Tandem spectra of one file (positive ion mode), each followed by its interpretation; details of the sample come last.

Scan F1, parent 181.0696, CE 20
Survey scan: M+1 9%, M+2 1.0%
m/z 181.0701 <100>(C7H9N4O2+ (precursor)) 55.0287 <85>(C2H3N2+) 42.0333 <62>(C2H4N+) 56.0491 <52>(C3H6N+) 138.0651 <50>(C6H8N3O+ (loss of HNCO)) 69.0448 <44>(C3H5N2+) 69.0337 <28>(C4H5O+) 124.0484 <27>(C5H6N3O+ (loss of C2H3NO)) 54.0327 <24>(C3H4N+) 43.0175 <21>(C2H3O+) 52.0172 <16>(C3H2N+) 61.0272 <16>(C2H5O2+) 142.0603 <16>(C5H8N3O2+ (loss of C2HN)) 127.0628 <14> 135.0765 <14> 58.0283 <13>(C2H4NO+) 124.0358 <13> 81.0419 <12> 54.0410 <12> 150.0273 <12>(C6H4N3O2+ (loss of CH5N)) 163.0489 <11> 43.0308 <10> 153.0652 <10> 58.0516 <7> 53.0369 <6>(C4H5+) 53.9289 <5> 90.9460 <2> 95.8611 <2>
Which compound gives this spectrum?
Likely formula C7H8N4O2 ([M+H]+, ion C7H9N4O2+). Retention 118 s.
Ranked candidates for C7H8N4O2 [M+H]+: 1,8-dimethyl-3,7-dihydropurine-2,6-dione, Cc1nc2[nH]c(=O)n(C)c(=O)c2[nH]1 16%; 3,6-dimethyl-7,9-dihydropurine-2,8-dione, Cc1nc(=O)n(C)c2[nH]c(=O)[nH]c12 13%; Paraxanthine, Cn1c(O)nc2ncn(C)c2c1=O 12%; 1,7-dimethyl-9H-purine-6,8-dione, Cn1cnc2[nH]c(=O)n(C)c2c1=O 6%; not listed 53%

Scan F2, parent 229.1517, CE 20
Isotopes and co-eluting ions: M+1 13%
m/z 229.1513 <100>(C11H21N2O3+ (precursor)) 142.0840 <41>(C7H12NO2+ (loss of C4H9NO)) 70.0643 <35>(C4H8N+) 58.0646 <25>(C3H8N+) 60.0802 <23>(C3H10N+) 116.0683 <7>(C5H10NO2+) 143.0875 <7> 44.0497 <4>(C2H6N+) 124.0722 <4> 59.0733 <4> 57.0336 <3>(C3H5O+) 70.0259 <3> 169.0957 <3>(C8H13N2O2+ (loss of C3H8O)) 196.0561 <2> 71.0670 <2> 97.0915 <2> 42.0325 <2>(C2H4N+) 76.9221 <2> 113.0507 <2> 45.0334 <2>(C2H5O+) 114.0913 <2>(C6H12NO+) 55.0167 <2>(C3H3O+) 96.0800 <2>(C6H10N+) 43.0166 <2>(C2H3O+) 84.0798 <2> 45.0567 <2> 130.9983 <2> 195.9881 <1>
Identity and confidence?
Composition C11H21N2O3+; not identified further. Likely class: Carboxylic acids and derivatives. Retention 120 s.
Ranked candidates for C11H20N2O3 [M]+: Tmap, CC(C(=O)N1CCCC1C(=O)[O-])[N+](C)(C)C 10%; not listed 90%

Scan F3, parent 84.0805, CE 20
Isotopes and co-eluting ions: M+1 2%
m/z 42.0327 <100>(C2H4N+ (loss of C3H6)) 41.0380 <95>(C3H5+ (loss of C2H5N)) 40.0305 <93> 56.0531 <86> 57.0322 <78> 55.0521 <69>(C4H7+ (loss of CH3N)) 53.0388 <55>(C4H5+ (loss of CH5N)) 44.0504 <16>(C2H6N+ (loss of C3H4)) 66.0259 <16>
Annotation?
Composition C5H10N+; not identified further. Retention 122 s.

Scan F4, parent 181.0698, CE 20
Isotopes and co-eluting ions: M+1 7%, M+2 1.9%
m/z 181.0694 <100>(C7H9N4O2+ (precursor)) 42.0335 <98>(C2H4N+) 124.0481 <90>(C5H6N3O+ (loss of C2H3NO)) 56.0486 <89>(C3H6N+) 55.0282 <54>(C2H3N2+) 69.0438 <40>(C3H5N2+) 138.0635 <26> 43.0288 <22> 54.0332 <15>(C3H4N+) 168.0380 <12> 58.0280 <12>(C2H4NO+) 43.0368 <11> 52.0172 <10>(C3H2N+) 150.0290 <9>(C6H4N3O2+ (loss of CH5N)) 142.0594 <8>(C5H8N3O2+ (loss of C2HN)) 53.0368 <8>(C4H5+) 79.0275 <8>(C4H3N2+) 69.0332 <8>(C4H5O+) 107.0215 <7> 125.0523 <6> 53.0255 <6> 105.8525 <6> 164.0618 <5> 44.0367 <5> 54.0016 <5> 81.0311 <5> 43.0165 <4>(C2H3O+) 151.0288 <4>
What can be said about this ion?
Likely formula C7H8N4O2 ([M+H]+, ion C7H9N4O2+). Retention 126 s.
Ranked candidates for C7H8N4O2 [M+H]+: 1,8-dimethyl-3,7-dihydropurine-2,6-dione, Cc1nc2[nH]c(=O)n(C)c(=O)c2[nH]1 16%; 3,6-dimethyl-7,9-dihydropurine-2,8-dione, Cc1nc(=O)n(C)c2[nH]c(=O)[nH]c12 13%; Paraxanthine, Cn1c(O)nc2ncn(C)c2c1=O 12%; 1,7-dimethyl-9H-purine-6,8-dione, Cn1cnc2[nH]c(=O)n(C)c2c1=O 6%; not listed 53%

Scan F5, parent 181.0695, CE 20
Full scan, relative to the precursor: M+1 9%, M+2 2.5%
m/z 42.0332 <100>(C2H4N+) 55.0276 <61>(C2H3N2+) 124.0498 <60>(C5H6N3O+ (loss of C2H3NO)) 181.0695 <52>(C7H9N4O2+ (precursor)) 69.0434 <21>(C3H5N2+) 56.0481 <20>(C3H6N+) 138.0632 <13> 68.0127 <12>(C3H2NO+) 54.0332 <9>(C3H4N+) 57.0461 <9>(C2H5N2+) 59.0481 <9>(C3H7O+) 43.0289 <8> 141.0566 <7> 97.0388 <7>(C4H5N2O+ (loss of C3H4N2O)) 43.0173 <7>(C2H3O+) 52.0180 <7>(C3H2N+) 120.0411 <6> 136.0961 <6> 57.0328 <6> 61.0124 <6> 96.0400 <6> 84.0547 <6>(C3H6N3+ (loss of C4H3NO2)) 44.0210 <6> 96.0536 <6>(C4H6N3+ (loss of C3H3NO2)) 125.0529 <6> 56.0309 <5> 127.8490 <5> 58.0655 <5>
What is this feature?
Likely formula C7H8N4O2 ([M+H]+, ion C7H9N4O2+). Retention 126 s.
Ranked candidates for C7H8N4O2 [M+H]+: 1,8-dimethyl-3,7-dihydropurine-2,6-dione, Cc1nc2[nH]c(=O)n(C)c(=O)c2[nH]1 16%; 3,6-dimethyl-7,9-dihydropurine-2,8-dione, Cc1nc(=O)n(C)c2[nH]c(=O)[nH]c12 13%; Paraxanthine, Cn1c(O)nc2ncn(C)c2c1=O 12%; 1,7-dimethyl-9H-purine-6,8-dione, Cn1cnc2[nH]c(=O)n(C)c2c1=O 6%; not listed 53%

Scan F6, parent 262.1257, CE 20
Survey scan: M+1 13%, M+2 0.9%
m/z 60.0804 <100>(C3H10N+) 85.0279 <85>(C4H5O2+) 262.1268 <35>(C11H20NO6+ (precursor)) 43.0173 <32>(C2H3O+) 55.0175 <22>(C3H3O+) 57.0329 <22>(C3H5O+) 44.0499 <21>(C2H6N+) 45.0331 <20>(C2H5O+) 58.0639 <13>(C3H8N+) 203.0530 <13>(C8H11O6+ (loss of C3H9N)) 185.0445 <11>(C8H9O5+ (loss of C3H11NO)) 43.0284 <10> 56.0495 <8>(C3H6N+) 73.0294 <7>(C3H5O2+) 68.0499 <6>(C4H6N+) 122.0259 <6> 61.0832 <5> 61.0777 <5> 44.9976 <5>(CHO2+) 84.0794 <5>(C5H10N+) 134.0428 <5>(C4H8NO4+) 148.0935 <5> 179.1144 <5> 199.1021 <5> 76.0397 <5>(C2H6NO2+) 114.0636 <4> 154.0819 <4> 70.0289 <4>(C3H4NO+)
Identity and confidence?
CAR 4:1;O2, C11H19NO6, [M+H]+; acylcarnitine by its class-specific fragments. Retention 133 s.

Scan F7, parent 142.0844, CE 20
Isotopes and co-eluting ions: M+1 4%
m/z 70.0650 <100>(C4H8N+ (loss of C3H4O2)) 68.0491 <34>(C4H6N+ (loss of C3H6O2)) 54.0333 <11>(C3H4N+ (loss of C4H8O2)) 56.0485 <9>(C3H6N+ (loss of C4H6O2)) 71.0681 <9> 142.0857 <9>(C7H12NO2+ (precursor)) 96.0796 <8>(C6H10N+ (loss of CH2O2)) 84.0808 <6>(C5H10N+ (loss of C2H2O2)) 56.0605 <6> 57.0321 <5>(C3H5O+ (loss of C4H7NO)) 94.0632 <5>(C6H8N+ (loss of CH4O2)) 77.0448 <4> 41.0381 <4>(C3H5+) 43.0287 <4> 43.0165 <4> 42.0346 <3> 69.0574 <3> 45.0426 <2> 82.0640 <1>
Identity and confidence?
Composition C7H12NO2+; not identified further. Retention 130 s.
Ranked candidates for C7H12NO2 [M]+: 1-ethylidenepyrrolidin-1-ium-2-carboxylic acid, CC=[N+]1CCCC1C(=O)O 19%; CC(C(=O)O)[N+]1=CCCC1 (in silico) 15%; not listed 66%

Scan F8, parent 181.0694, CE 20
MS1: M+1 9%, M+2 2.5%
m/z 42.0336 <100>(C2H4N+) 181.0697 <73>(C7H9N4O2+ (precursor)) 168.0395 <49> 124.0491 <44>(C5H6N3O+ (loss of C2H3NO)) 54.0314 <34> 58.0279 <33>(C2H4NO+) 138.0652 <32>(C6H8N3O+ (loss of HNCO)) 55.0278 <30>(C2H3N2+) 150.0278 <27>(C6H4N3O2+ (loss of CH5N)) 69.0444 <23>(C3H5N2+) 43.0171 <22>(C2H3O+) 56.0487 <21>(C3H6N+) 43.0283 <18> 81.0537 <17> 96.0438 <17>(C5H6NO+ (loss of C2H3N3O)) 110.0727 <14> 164.0399 <13> 53.0117 <12>(C2HN2+) 56.0111 <12> 52.0239 <12> 125.0352 <12>(C5H5N2O2+ (loss of C2H4N2)) 108.0439 <10>(C6H6NO+ (loss of CH3N3O)) 79.0298 <10>(C4H3N2+) 45.0325 <9>(C2H5O+) 115.0377 <9> 163.0586 <8> 109.0396 <8>(C5H5N2O+ (loss of C2H4N2O)) 98.0324 <8>
What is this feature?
Likely formula C7H8N4O2 ([M+H]+, ion C7H9N4O2+). Retention 119 s.
Ranked candidates for C7H8N4O2 [M+H]+: 1,8-dimethyl-3,7-dihydropurine-2,6-dione, Cc1nc2[nH]c(=O)n(C)c(=O)c2[nH]1 16%; 3,6-dimethyl-7,9-dihydropurine-2,8-dione, Cc1nc(=O)n(C)c2[nH]c(=O)[nH]c12 13%; Paraxanthine, Cn1c(O)nc2ncn(C)c2c1=O 12%; 1,7-dimethyl-9H-purine-6,8-dione, Cn1cnc2[nH]c(=O)n(C)c2c1=O 6%; not listed 53%

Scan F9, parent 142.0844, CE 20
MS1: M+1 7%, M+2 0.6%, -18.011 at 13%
m/z 70.0643 <100>(C4H8N+ (loss of C3H4O2)) 68.0492 <37>(C4H6N+ (loss of C3H6O2)) 56.0491 <24>(C3H6N+ (loss of C4H6O2)) 45.0335 <22>(C2H5O+ (loss of C5H7NO)) 96.0783 <18> 142.0840 <14>(C7H12NO2+ (precursor)) 69.0566 <10> 41.0386 <9>(C3H5+) 43.0163 <8>(C2H3O+ (loss of C5H9NO)) 53.0379 <7>(C4H5+ (loss of C3H7NO2)) 54.0349 <6>(C3H4N+ (loss of C4H8O2)) 44.0514 <6> 42.0334 <6>(C2H4N+) 69.0675 <6> 43.0270 <5> 96.0905 <5> 71.0677 <5> 114.0862 <5> 57.0346 <5>(C3H5O+ (loss of C4H7NO)) 41.0267 <4> 67.0531 <3> 86.0581 <2>
Best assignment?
Composition C7H12NO2+; not identified further. Retention 128 s.
Ranked candidates for C7H12NO2 [M]+: 1-ethylidenepyrrolidin-1-ium-2-carboxylic acid, CC=[N+]1CCCC1C(=O)O 19%; CC(C(=O)O)[N+]1=CCCC1 (in silico) 15%; not listed 66%

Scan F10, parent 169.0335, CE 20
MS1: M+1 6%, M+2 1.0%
m/z 43.0288 <100> 152.0076 <38> 126.0286 <28>(C4H4N3O2+ (loss of HNCO)) 141.0389 <26>(C4H5N4O2+ (loss of CO)) 169.0329 <23>(C5H5N4O3+ (precursor)) 98.0317 <17> 70.0368 <16> 124.1096 <12> 127.0369 <11> 53.0137 <9>(C2HN2+) 70.0644 <9> 124.0130 <9>(C4H2N3O2+ (loss of CH3NO)) 142.0867 <8> 96.0423 <8> 113.0455 <8> 68.0232 <7> 95.0582 <7> 142.0344 <7> 109.0767 <6> 151.0250 <6>(C5H3N4O2+ (loss of H2O)) 124.0266 <6> 112.0876 <4> 141.9228 <2>
What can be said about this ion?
Composition C5H5N4O3+; not identified further. Retention 131 s.

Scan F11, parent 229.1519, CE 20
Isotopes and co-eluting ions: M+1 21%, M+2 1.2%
m/z 70.0642 <100>(C4H8N+) 229.1520 <90>(C11H21N2O3+ (precursor)) 58.0643 <45>(C3H8N+) 60.0805 <39>(C3H10N+) 142.0838 <31>(C7H12NO2+ (loss of C4H9NO)) 59.0723 <21> 196.0598 <17> 116.0694 <10>(C5H10NO2+) 54.0333 <10>(C3H4N+) 42.0328 <10>(C2H4N+) 46.0642 <9>(C2H8N+) 88.0382 <8>(C3H6NO2+) 170.0793 <8>(C8H12NO3+ (loss of C3H9N)) 81.0576 <8> 94.0648 <7>(C6H8N+) 43.0170 <7>(C2H3O+) 169.0949 <7>(C8H13N2O2+ (loss of C3H8O)) 46.0291 <6>(CH4NO+) 84.0439 <6>(C4H6NO+) 43.0413 <6> 41.0387 <5>(C3H5+) 97.0896 <5> 126.0520 <5> 82.0643 <5>(C5H8N+) 143.0872 <5> 66.0402 <4> 103.0375 <4>(C4H7O3+) 124.0727 <4>
What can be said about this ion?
Composition C11H21N2O3+; not identified further. Likely class: Carboxylic acids and derivatives. Retention 118 s.
Ranked candidates for C11H20N2O3 [M]+: Tmap, CC(C(=O)N1CCCC1C(=O)[O-])[N+](C)(C)C 10%; not listed 90%

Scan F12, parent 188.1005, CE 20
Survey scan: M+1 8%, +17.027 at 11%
m/z 43.0286 <100> 43.0170 <66>(C2H3O+) 60.0550 <58> 85.0634 <54>(C5H9O+) 84.0798 <52>(C5H10N+) 67.0532 <51>(C5H7+) 41.0379 <36>(C3H5+) 56.0488 <23>(C3H6N+) 55.0533 <22>(C4H7+) 59.0472 <22> 57.0690 <20>(C4H9+) 58.0729 <17> 61.0580 <11> 55.0601 <9> 57.0310 <8> 123.0523 <8> 57.0512 <8> 57.0426 <7>(C2H5N2+) 100.0551 <6> 128.0694 <6>(C6H10NO2+ (loss of CH4N2O)) 44.9963 <5>(CHO2+) 188.1007 <5>(C7H14N3O3+ (precursor)) 44.0431 <2> 179.8663 <2> 63.9832 <1> 67.9632 <1> 85.0030 <1> 102.9206 <1>
Which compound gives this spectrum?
Likely formula C7H13N3O3 ([M+H]+, ion C7H14N3O3+). Retention 126 s.
Ranked candidates for C7H13N3O3 [M+H]+: 6-(diaminomethylideneamino)-2-oxohexanoic acid, NC(N)=NCCCCC(=O)C(=O)O 22%; 5-guanidino-3-methyl-2-oxopentanoic acid, CC(CCNC(=N)N)C(=O)C(=O)O 14%; not listed 64%

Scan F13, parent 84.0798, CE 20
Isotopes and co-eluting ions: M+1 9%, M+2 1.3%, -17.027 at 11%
m/z 56.0491 <100>(C3H6N+ (loss of C2H4)) 41.0378 <45>(C3H5+ (loss of C2H5N)) 42.0344 <21>(C2H4N+ (loss of C3H6)) 84.0798 <17>(C5H10N+ (precursor)) 54.0336 <7>(C3H4N+ (loss of C2H6))
Best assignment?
Composition C5H10N+; not identified further. Retention 130 s.

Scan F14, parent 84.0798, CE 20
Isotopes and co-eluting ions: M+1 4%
m/z 56.0493 <100>(C3H6N+ (loss of C2H4)) 42.0336 <36>(C2H4N+ (loss of C3H6)) 55.0552 <7>(C4H7+ (loss of CH3N)) 57.0449 <7> 41.0380 <4>(C3H5+ (loss of C2H5N)) 59.8968 <2>
Annotation?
Composition C5H10N+; not identified further. May be an in-source fragment. Retention 129 s.

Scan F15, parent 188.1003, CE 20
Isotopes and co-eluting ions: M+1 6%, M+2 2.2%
m/z 56.0486 <100>(C3H6N+) 43.0176 <87>(C2H3O+) 84.0805 <84>(C5H10N+) 57.0689 <81>(C4H9+) 60.0554 <81> 67.0526 <81>(C5H7+) 85.0637 <75>(C5H9O+) 43.0283 <75> 41.0382 <57>(C3H5+) 57.0320 <42> 188.0991 <39> 70.0640 <31>(C4H8N+) 57.0511 <25> 44.0359 <20> 127.0472 <20> 128.0696 <20>(C6H10NO2+ (loss of CH4N2O)) 144.1154 <20> 55.0295 <19>(C2H3N2+) 60.0806 <19>(C3H10N+) 40.0254 <18> 55.0545 <18>(C4H7+) 44.0496 <18>(C2H6N+) 130.0494 <18>(C5H8NO3+ (loss of C2H6N2)) 55.0648 <17> 57.0424 <16> 43.0404 <14> 145.1154 <13> 58.0726 <12>
What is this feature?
Likely formula C7H13N3O3 ([M+H]+, ion C7H14N3O3+). Retention 126 s.
Ranked candidates for C7H13N3O3 [M+H]+: 6-(diaminomethylideneamino)-2-oxohexanoic acid, NC(N)=NCCCCC(=O)C(=O)O 22%; 5-guanidino-3-methyl-2-oxopentanoic acid, CC(CCNC(=N)N)C(=O)C(=O)O 14%; not listed 64%

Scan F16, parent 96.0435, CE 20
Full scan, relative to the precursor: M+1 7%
m/z 78.0350 <100>(C5H4N+ (loss of H2O)) 96.0428 <71>(C5H6NO+ (precursor)) 52.0173 <68>(C3H2N+ (loss of C2H4O)) 41.0378 <59>(C3H5+ (loss of C2HNO)) 51.0225 <41>(C4H3+ (loss of CH3NO)) 55.0401 <33> 67.0409 <29> 52.9007 <9>
Best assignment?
Composition C5H6NO+; not identified further. Retention 129 s.

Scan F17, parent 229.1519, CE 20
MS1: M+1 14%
m/z 70.0641 <100>(C4H8N+) 229.1517 <88>(C11H21N2O3+ (precursor)) 142.0845 <27>(C7H12NO2+ (loss of C4H9NO)) 60.0797 <25>(C3H10N+) 58.0646 <16>(C3H8N+) 59.0723 <10> 116.0692 <9>(C5H10NO2+) 42.0331 <7>(C2H4N+) 44.0492 <6>(C2H6N+) 41.0383 <6>(C3H5+) 70.0279 <6>(C3H4NO+) 88.0378 <5>(C3H6NO2+) 45.0335 <5>(C2H5O+) 46.0291 <5>(CH4NO+) 214.1032 <4> 196.0578 <4> 71.0674 <4> 43.0240 <4> 55.0168 <4> 97.0279 <4> 210.1090 <4> 214.1518 <4> 127.0470 <3> 170.0775 <3> 43.0176 <3> 46.0354 <3> 210.0835 <3> 211.0707 <3>
What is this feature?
Composition C11H21N2O3+; not identified further. Likely class: Carboxylic acids and derivatives. Retention 118 s.
Ranked candidates for C11H20N2O3 [M]+: Tmap, CC(C(=O)N1CCCC1C(=O)[O-])[N+](C)(C)C 10%; not listed 90%

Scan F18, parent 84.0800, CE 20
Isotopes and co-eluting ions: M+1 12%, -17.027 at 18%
m/z 54.0336 <100>(C3H4N+ (loss of C2H6)) 57.0340 <92> 42.0335 <69>(C2H4N+ (loss of C3H6)) 68.0481 <59>(C4H6N+ (loss of CH4)) 84.0792 <59>(C5H10N+ (precursor))
Identity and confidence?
Composition C5H10N+; not identified further. Retention 121 s.
Ranked candidates for C5H9N [M+H]+: 1-Piperideine, C1=NCCCC1 37%; 1-cyclopropylethenamine, C=C(N)C1CC1 4%; 1,2-dimethyl-2H-azete, CC1C=CN1C 3%; not listed 56%

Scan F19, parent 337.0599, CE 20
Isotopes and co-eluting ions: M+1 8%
m/z 169.0338 <100>(C5H5N4O3+) 141.0388 <17> 152.0077 <14> 126.0276 <9> 43.0286 <7> 55.0283 <6>(C2H3N2+) 170.0365 <6> 98.0340 <3> 124.0120 <2> 44.0128 <2> 70.0381 <2> 96.0187 <1> 127.0318 <1> 53.0127 <1> 153.0103 <1> 170.0176 <1> 123.0297 <1>
Which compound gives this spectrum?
Composition C10H9N8O6+; not identified further. Retention 133 s.

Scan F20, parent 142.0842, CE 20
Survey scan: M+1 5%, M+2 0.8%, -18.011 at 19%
m/z 70.0638 <100>(C4H8N+ (loss of C3H4O2)) 68.0491 <54>(C4H6N+ (loss of C3H6O2)) 44.0493 <28>(C2H6N+ (loss of C5H6O2)) 54.0337 <27>(C3H4N+ (loss of C4H8O2)) 55.0548 <17>(C4H7+ (loss of C3H5NO2)) 41.0394 <13>(C3H5+) 142.0852 <13>(C7H12NO2+ (precursor)) 96.0796 <11>(C6H10N+ (loss of CH2O2)) 56.0503 <8>(C3H6N+ (loss of C4H6O2)) 52.0185 <8>(C3H2N+ (loss of C4H10O2)) 45.0325 <8>(C2H5O+ (loss of C5H7NO)) 42.0343 <7>(C2H4N+) 69.0552 <6> 43.0198 <5> 55.0404 <5> 71.0675 <5> 80.0565 <5> 54.0110 <4> 98.0933 <4> 61.0750 <3> 70.9256 <2> 71.0046 <2>
Annotation?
Composition C7H12NO2+; not identified further. May be an in-source fragment. Retention 128 s.

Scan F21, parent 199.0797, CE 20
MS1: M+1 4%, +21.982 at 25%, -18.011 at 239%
m/z 157.0715 <100>(C5H9N4O2+ (loss of C2H2O)) 42.0332 <66>(C2H4N+) 55.0289 <39>(C2H3N2+) 181.0717 <37>(C7H9N4O2+ (loss of H2O)) 56.0504 <31>(C3H6N+) 43.0177 <30>(C2H3O+) 58.0288 <27>(C2H4NO+) 70.0289 <22>(C3H4NO+) 125.0516 <22> 138.0581 <20> 69.0443 <20>(C3H5N2+) 70.0638 <19>(C4H8N+) 108.0260 <18> 44.0369 <17> 45.0461 <15> 158.0755 <15> 55.0543 <13>(C4H7+) 41.0377 <13>(C3H5+) 70.0361 <12> 124.0742 <12> 109.0363 <11> 104.0495 <10> 105.0362 <10> 77.0046 <3> 164.1606 <3>
Annotation?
Composition C7H11N4O3+; not identified further. Another ion of the same compound would help confirm this. Retention 124 s.

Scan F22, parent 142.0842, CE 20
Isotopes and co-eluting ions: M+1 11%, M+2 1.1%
m/z 70.0645 <100>(C4H8N+ (loss of C3H4O2)) 43.0539 <17>(C3H7+ (loss of C4H5NO2)) 68.0479 <17>(C4H6N+ (loss of C3H6O2)) 54.0327 <16>(C3H4N+ (loss of C4H8O2)) 41.0393 <11>(C3H5+) 56.0493 <10>(C3H6N+ (loss of C4H6O2)) 96.0795 <10>(C6H10N+ (loss of CH2O2)) 45.0332 <8>(C2H5O+ (loss of C5H7NO)) 55.0527 <6>(C4H7+ (loss of C3H5NO2)) 69.0561 <5> 42.0334 <4>(C2H4N+) 67.0402 <4> 97.9528 <2>
Identity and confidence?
Composition C7H12NO2+; not identified further. Retention 131 s.
Ranked candidates for C7H12NO2 [M]+: 1-ethylidenepyrrolidin-1-ium-2-carboxylic acid, CC=[N+]1CCCC1C(=O)O 19%; CC(C(=O)O)[N+]1=CCCC1 (in silico) 15%; not listed 66%

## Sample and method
Sample origin: Homo sapiens
MS platform: Bruker TIMS tof MS
Sample: material: urine; extract: FASP filtrate; sample source: Urine; factor: Metabolite peak Area; chromatography: Reversed phase; Bruker Intensity Solo 1.8 C18-2 (2.1 × 100 mm 1.8 μm 90 Å)
Project: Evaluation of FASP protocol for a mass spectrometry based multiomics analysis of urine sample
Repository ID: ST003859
